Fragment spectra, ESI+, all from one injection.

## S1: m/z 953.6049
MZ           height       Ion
953.6079     85           precursor
901.5768     66
624.7438     52
624.2123     50
510.3596     54
489.2998     440
488.2999     1000
469.3390     52
468.3224     52
467.3213     112
466.3169     430          C26H44NO6+
449.3062     96           C30H41O3+
433.1379     62
431.2950     83
430.2976     47
416.1031     54
412.2809     57           C24H39NNaO3+
253.1297     57           C14H18N2NaO+
Assignment: The ion is C52H86N2NaO12+. Confidence 1.00. RT = 5.0 min

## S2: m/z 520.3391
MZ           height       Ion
390.0108     83
339.0712     98
337.2825     79
308.1835     98
271.2843     86
264.2674     85           C18H34N+
249.1008     77
217.0456     77           C5H14O7P+
212.9737     89
201.1247     82
186.0741     89
185.0766     77
184.1069     135
184.0717     1000
174.1339     74
125.0003     89           C2H6O4P+
104.1033     107
86.0944      97
Assignment: The ion is C26H51NO7P+. Confidence 0.98. RT = 6.3 min

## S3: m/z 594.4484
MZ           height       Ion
594.4495     454          precursor
592.4825     227
591.5698     166
591.5190     150
577.4481     166
576.4366     299          C31H63NO6P+ (loss of H2O)
441.3345     172          C22H50O6P+
411.3802     367          C26H51O3+
265.2677     279
258.1034     265
247.0971     138
185.0773     152
184.0726     1000
180.0300     150
104.1055     336
104.0683     161
97.0995      152
86.0943      154
Assignment: [M+H]+ of LPC 23:0, C31H64NO7P (rule-based lipid annotation). RT = 9.6 min

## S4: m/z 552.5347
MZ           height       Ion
550.6274     544
534.5277     50
516.5106     94           C35H66NO+ (loss of 2 H2O)
511.5595     43
510.5587     194
509.5476     404
508.5452     1000         C34H70NO+ (loss of CO2)
508.3768     51
298.3437     55
296.3282     45
283.2836     44
282.2758     199
278.2834     142          C19H36N+
270.2835     57
265.2715     187
264.2682     965          C18H34N+
254.2819     52
252.2670     105          C17H34N+
Assignment: C35H70NO3+; most likely C35H69NO3 as [M+H]+. No structure assigned. Likely class: Sphingolipids. Confidence 0.94. RT = 10.6 min

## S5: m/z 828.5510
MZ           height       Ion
824.6708     75
767.5737     80
687.6312     82
664.4699     81
663.4544     84           C42H64O4P+
552.3199     86
264.2691     81           C18H34N+
185.0773     98
184.0742     871
168.1103     81
167.0979     120
166.0964     1000
165.1124     427          C7H17O4+
164.1411     74
164.1175     137
163.0993     94
148.0872     67
124.0858     233
Assignment: PC 40:9, C48H78NO8P, [M+H]+; phosphatidylcholine by its class-specific fragments. RT = 11.1 min

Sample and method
Species named by the depositors: Pseudomonas aeruginosa group
Instrument: maXis
Study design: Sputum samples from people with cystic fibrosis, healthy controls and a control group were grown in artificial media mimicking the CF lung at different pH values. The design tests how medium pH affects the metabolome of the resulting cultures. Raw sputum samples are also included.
Run details: setting: pH 5.5; health: cystic fibrosis; material: sputum culture in artificial CF medium
Study: WinCF pH Experiments
Keywords: cystic fibrosis
MassIVE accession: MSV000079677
